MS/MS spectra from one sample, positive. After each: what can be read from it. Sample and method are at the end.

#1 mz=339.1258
1. 67.0545 | 34 <C5H7+>
2. 71.0493 | 87 <C4H7O+>
3. 73.0287 | 58 <C3H5O2+>
4. 79.0544 | 98 <C6H7+>
5. 81.0699 | 60 <C6H9+>
6. 91.0540 | 54 <C7H7+>
7. 93.0697 | 48 <C7H9+>
8. 97.0650 | 39 <C6H9O+>
9. 105.0697 | 35 <C8H9+>
10. 111.0263 | 100 <C6H7S+>
11. 117.0694 | 56 <C9H9+>
12. 119.0858 | 38 <C9H11+>
13. 125.0053 | 64 <C6H5OS+>
14. 125.0415 | 48 <C7H9S+>
15. 129.0698 | 51 <C10H9+>
16. 137.0419 | 65 <C8H9S+>
17. 143.0849 | 49 <C11H11+>
18. 145.1009 | 35 <C11H13+>
19. 147.0107 | 44 <C5H7O3S+>
20. 149.0414 | 73 <C9H9S+>
21. 159.1164 | 35 <C12H15+>
22. 161.0421 | 99 <C10H9S+>
23. 163.0571 | 61 <C10H11S+>
24. 175.0573 | 47 <C11H11S+>
25. 177.0734 | 43 <C11H13S+>
26. 181.1012 | 37 <C14H13+>
27. 187.0578 | 40 <C12H11S+>
28. 321.1141 | 48
Result: Best ion formula, uncertain: C17H23O5S+. RT = 243 s

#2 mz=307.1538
1. 55.0183 | 7 <C3H3O+>
2. 55.0546 | 5 <C4H7+>
3. 81.0700 | 8 <C6H9+>
4. 95.0856 | 6 <C7H11+>
5. 105.0700 | 6 <C8H9+>
6. 117.0693 | 10 <C9H9+>
7. 131.0853 | 16 <C10H11+>
8. 143.0337 | 26 <C6H7O4+>
9. 145.1012 | 10 <C11H13+>
10. 157.1011 | 14 <C12H13+>
11. 159.0807 | 4 <C11H11O+>
12. 159.1167 | 100 <C12H15+>
13. 164.0707 | 7
14. 173.0963 | 5 <C12H13O+>
15. 173.1327 | 25 <C13H17+>
16. 183.1163 | 21 <C14H15+>
17. 201.1272 | 54 <C14H17O+>
18. 219.1376 | 6 <C14H19O2+ loss of C3H4O3>
19. 264.1231 | 4
20. 307.1538 | 34 <C17H23O5+ precursor>
Result: Composition C17H23O5+; not identified further. Class: Prenol lipids. RT = 244 s

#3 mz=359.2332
1. 69.9821 | 5
2. 84.0808 | 100 <C5H10N+>
3. 100.0335 | 5
4. 128.0706 | 6 <C6H10NO2+>
5. 230.1530 | 6 <C15H20NO+>
6. 232.1694 | 11 <C15H22NO+>
7. 313.2265 | 5 <C20H29N2O+ loss of CH2O2>
8. 359.2328 | 27 <C21H31N2O3+ precursor>
Result: Composition C21H31N2O3+; not identified further. RT = 245 s

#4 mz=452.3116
1. 69.0701 | 2 <C5H9+>
2. 83.0603 | 3 <C4H7N2+>
3. 95.0605 | 7 <C5H7N2+>
4. 110.0712 | 49 <C5H8N3+>
5. 112.0868 | 5 <C5H10N3+>
6. 156.0766 | 25 <C6H10N3O2+>
7. 406.3061 | 15 <C23H40N3O3+ loss of CH2O2>
8. 408.3221 | 3 <C23H42N3O3+ loss of CO2>
9. 452.3115 | 100 <C24H42N3O5+ precursor>
Result: Ion C24H42N3O5+, likely [M+H]+ of C24H41N3O5; structure open. Class: Carboxylic acids and derivatives. RT = 246 s.
Structure candidates for C24H41N3O5 [M+H]+, most likely first: O=C(O)CCCCCCCCCCCCCCCCC(=O)NC(Cc1cnc[nH]1)C(=O)O (in silico): 9%; O=C(CCCCCCCC1OC1CCCCCCCCO)NC(Cc1cnc[nH]1)C(=O)O (in silico): 5%; something else: 86%

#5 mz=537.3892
1. 76.0163 | 6
2. 80.0602 | 6
3. 84.0808 | 100 <C5H10N+>
4. 129.1014 | 7 <C6H13N2O+>
5. 130.0862 | 23 <C6H12NO2+>
6. 147.1126 | 22 <C6H15N2O2+>
7. 153.0296 | 6
8. 161.9023 | 7
9. 209.1328 | 11 <C16H17+>
10. 213.1641 | 7 <C16H21+>
11. 229.1548 | 11 <C11H21N2O3+>
12. 288.0080 | 7
13. 319.2403 | 9
14. 337.2540 | 10
15. 348.2455 | 7
16. 420.3267 | 10 <C29H42NO+>
17. 483.3567 | 35 <C30H47N2O3+ loss of 3 H2O>
18. 501.3708 | 13
19. 537.3860 | 36 <C30H53N2O6+ precursor>
Result: C30H52N2O6, [M+H]+: Lys-CA or an isomer (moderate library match). CC(CCC(=O)NC(CCCCN)C(=O)O)C1CCC2C3C(O)CC4CC(O)CCC4(C)C3CC(O)C12C Alternative with the same formula: Lys-bMCA (CC(CCC(=O)NC(CCCCN)C(=O)O)C1CCC2C3C(O)C(O)C4CC(O)CCC4(C)C3CCC12C). RT = 248 s

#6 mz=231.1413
1. 55.0547 | 8 <C4H7+>
2. 57.0339 | 7 <C3H5O+>
3. 57.0703 | 11 <C4H9+>
4. 61.0110 | 35 <C2H5S+>
5. 67.0545 | 17 <C5H7+>
6. 69.0701 | 56 <C5H9+>
7. 71.0494 | 6 <C4H7O+>
8. 73.0286 | 4 <C3H5O2+>
9. 79.0543 | 12 <C6H7+>
10. 81.0700 | 23 <C6H9+>
11. 83.0490 | 4 <C5H7O+>
12. 83.0856 | 16 <C6H11+>
13. 91.0540 | 4 <C7H7+>
14. 93.0699 | 33 <C7H9+>
15. 95.0855 | 32 <C7H11+>
16. 97.0648 | 24 <C6H9O+>
17. 107.0854 | 37 <C8H11+>
18. 109.1012 | 16 <C8H13+>
19. 111.0803 | 9 <C7H11O+>
20. 111.1168 | 11 <C8H15+>
21. 121.1010 | 29 <C9H13+>
22. 133.1012 | 4 <C10H13+ loss of C2H10O2S>
23. 135.1167 | 100 <C10H15+ loss of C2H8O2S>
24. 143.0888 | 5 <C8H15S+ loss of C4H8O2>
25. 149.1327 | 17 <C11H17+ loss of CH6O2S>
26. 153.1273 | 37 <C10H17O+ loss of C2H6OS>
27. 171.1379 | 7 <C10H19O2+ loss of C2H4S>
28. 231.1394 | 6 <C12H23O2S+ precursor>
Result: Composition C12H23O2S+; not identified further. RT = 250 s

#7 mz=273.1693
1. 55.0547 | 21 <C4H7+>
2. 57.0339 | 12 <C3H5O+>
3. 67.0546 | 14 <C5H7+>
4. 69.0338 | 5 <C4H5O+>
5. 79.0543 | 9 <C6H7+>
6. 81.0698 | 10 <C6H9+>
7. 83.0856 | 20 <C6H11+>
8. 91.0541 | 4 <C7H7+>
9. 93.0699 | 9 <C7H9+>
10. 97.1012 | 73 <C7H13+>
11. 107.0855 | 32 <C8H11+>
12. 109.1011 | 7 <C8H13+>
13. 117.0695 | 4 <C9H9+>
14. 125.0960 | 100 <C8H13O+>
15. 135.0802 | 24 <C9H11O+>
16. 143.1066 | 7 <C8H15O2+>
17. 153.0909 | 18 <C9H13O2+>
18. 171.1017 | 14 <C9H15O3+>
19. 171.1376 | 7 <C10H19O2+>
20. 189.1119 | 45 <C9H17O4+ loss of C5H8O>
21. 217.1434 | 29 <C11H21O4+ loss of C3H4O>
22. 273.1682 | 34 <C14H25O5+ precursor>
Result: Ion C14H25O5+, likely [M+H]+ of C14H24O5; structure open. RT = 255 s

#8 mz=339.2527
1. 55.0547 | 36 <C4H7+>
2. 67.0545 | 72 <C5H7+>
3. 69.0702 | 22 <C5H9+>
4. 71.0494 | 27
5. 79.0545 | 32 <C6H7+>
6. 81.0700 | 100 <C6H9+>
7. 83.0858 | 41 <C6H11+>
8. 85.0647 | 66
9. 91.0542 | 33 <C7H7+>
10. 93.0699 | 61 <C7H9+>
11. 95.0854 | 49 <C7H11+>
12. 97.1011 | 40 <C7H13+>
13. 99.0800 | 24
14. 105.0698 | 27 <C8H9+>
15. 107.0855 | 63 <C8H11+>
16. 109.1012 | 59 <C8H13+>
17. 119.0854 | 34 <C9H11+>
18. 121.1009 | 54 <C9H13+>
19. 125.0961 | 91 <C8H13O+>
20. 131.0849 | 29 <C10H11+>
21. 133.1010 | 41 <C10H13+>
22. 139.1118 | 56 <C9H15O+>
23. 147.1168 | 28 <C11H15+>
24. 149.0961 | 27 <C10H13O+>
25. 275.2013 | 84 <C18H27O2+ loss of C2H8O2>
26. 293.2093 | 43
27. 321.2418 | 55 <C20H33O3+ loss of H2O>
28. 339.2510 | 40 <C20H35O4+ precursor>
Result: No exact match. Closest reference: FA 18:2;O3 ([M+H-H2O]+ 311.2217), shifted by +28.0313 (+C2H4). That gives C20H35O4+. The scaffold is a hypothesis. RT = 260 s

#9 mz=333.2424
1. 67.0545 | 6 <C5H7+>
2. 81.0701 | 10 <C6H9+>
3. 93.0697 | 12 <C7H9+>
4. 95.0852 | 13 <C7H11+>
5. 105.0698 | 5 <C8H9+>
6. 107.0855 | 14 <C8H11+>
7. 109.1011 | 9 <C8H13+>
8. 119.0852 | 7 <C9H11+>
9. 121.1009 | 7 <C9H13+>
10. 131.0852 | 6 <C10H11+>
11. 133.1010 | 6 <C10H13+>
12. 135.1172 | 10 <C10H15+>
13. 145.1011 | 7 <C11H13+>
14. 147.1167 | 7 <C11H15+>
15. 149.1326 | 24 <C11H17+>
16. 157.1004 | 4 <C12H13+>
17. 159.1163 | 10 <C12H15+>
18. 161.1320 | 5
19. 185.1323 | 6 <C14H17+>
20. 197.1320 | 6
21. 215.1426 | 5 <C15H19O+>
22. 251.1636 | 10
23. 253.1945 | 16
24. 255.2114 | 9 <C19H27+ loss of C2H6O3>
25. 279.2097 | 5 <C21H27+ loss of 3 H2O>
26. 297.2201 | 14 <C21H29O+ loss of 2 H2O>
27. 315.2314 | 14 <C21H31O2+ loss of H2O>
28. 333.2418 | 100 <C21H33O3+ precursor>
Result: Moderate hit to Alfaxalone, C12CCC(C(C)=O)C1(C)CC(=O)C1C2CCC2CC(O)CCC21C; C21H32O3 as [M+H]+. The formula is firmer than the structure. RT = 260 s

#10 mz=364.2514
1. 57.0705 | 12 <C4H9+>
2. 69.0703 | 11 <C5H9+>
3. 71.0858 | 12 <C5H11+>
4. 79.0543 | 9 <C6H7+>
5. 81.0701 | 23 <C6H9+>
6. 93.0700 | 11 <C7H9+>
7. 95.0855 | 18 <C7H11+>
8. 107.0855 | 10 <C8H11+>
9. 109.1012 | 13 <C8H13+>
10. 121.1011 | 23 <C9H13+>
11. 123.1166 | 10 <C9H15+>
12. 125.0597 | 11 <C7H9O2+>
13. 133.1007 | 9 <C10H13+>
14. 135.1167 | 20 <C10H15+>
15. 141.1271 | 9 <C9H17O+>
16. 143.0699 | 8 <C7H11O3+>
17. 155.1431 | 21 <C10H19O+>
18. 189.1633 | 9 <C14H21+>
19. 191.1795 | 41 <C14H23+>
20. 205.1952 | 13 <C15H25+>
21. 209.1902 | 16 <C14H25O+>
22. 215.1788 | 6 <C16H23+>
23. 223.2053 | 23 <C15H27O+>
24. 233.1897 | 18 <C16H25O+>
25. 251.2002 | 42 <C16H27O2+>
26. 269.2109 | 100 <C16H29O3+ loss of C2H9NOS>
27. 347.2242 | 21 <C18H35O4S+ loss of NH3>
28. 364.2507 | 23 <C18H38NO4S+ precursor>
Result: The ion is best explained as C18H38NO4S+. RT = 263 s

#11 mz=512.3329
1. 64.9013 | 5
2. 109.1012 | 6 <C8H13+>
3. 110.0712 | 68 <C5H8N3+>
4. 156.0768 | 71 <C6H10N3O2+>
5. 172.0371 | 6
6. 193.1235 | 9
7. 466.3262 | 7 <C25H44N3O5+ loss of CH2O2>
8. 505.9049 | 7
9. 512.3329 | 100 <C26H46N3O7+ precursor>
Result: Ion C26H46N3O7+, likely [M+H]+ of C26H45N3O7; structure open. RT = 264 s

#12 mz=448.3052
1. 76.0395 | 47 <C2H6NO2+>
2. 81.0700 | 9 <C6H9+>
3. 85.0648 | 8 <C5H9O+>
4. 95.0855 | 10 <C7H11+>
5. 107.0855 | 9 <C8H11+>
6. 119.0856 | 13 <C9H11+>
7. 143.0855 | 8
8. 145.1009 | 11 <C11H13+>
9. 147.1164 | 10 <C11H15+>
10. 157.1010 | 10 <C12H13+>
11. 158.0813 | 22 <C7H12NO3+>
12. 159.1169 | 14 <C12H15+>
13. 183.1166 | 8 <C14H15+>
14. 199.1475 | 22 <C15H19+>
15. 201.1639 | 8 <C15H21+>
16. 209.1323 | 37 <C16H17+>
17. 211.1480 | 12 <C16H19+>
18. 213.1636 | 27 <C16H21+>
19. 223.1481 | 9 <C17H19+>
20. 225.1630 | 11 <C17H21+>
21. 227.1434 | 23 <C16H19O+>
22. 227.1789 | 15 <C17H23+>
23. 241.1943 | 9 <C18H25+>
24. 295.2420 | 8 <C22H31+>
25. 319.2418 | 46 <C24H31+>
26. 337.2525 | 82 <C24H33O+>
27. 412.2845 | 100 <C26H38NO3+ loss of 2 H2O>
28. 430.2948 | 15 <C26H40NO4+ loss of H2O>
Result: Neutral formula C26H43NO6 ([M+H-H2O]+); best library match glycocholic acid, SMILES CC(CCC(=O)NCC(=O)O)C1CCC2C3C(O)CC4CC(O)CCC4(C)C3CC(O)C12C. No standard was run, so an isomer is possible. RT = 269 s

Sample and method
Source given for the study: environmental samples
Acquired on: Q Exactive
Preparation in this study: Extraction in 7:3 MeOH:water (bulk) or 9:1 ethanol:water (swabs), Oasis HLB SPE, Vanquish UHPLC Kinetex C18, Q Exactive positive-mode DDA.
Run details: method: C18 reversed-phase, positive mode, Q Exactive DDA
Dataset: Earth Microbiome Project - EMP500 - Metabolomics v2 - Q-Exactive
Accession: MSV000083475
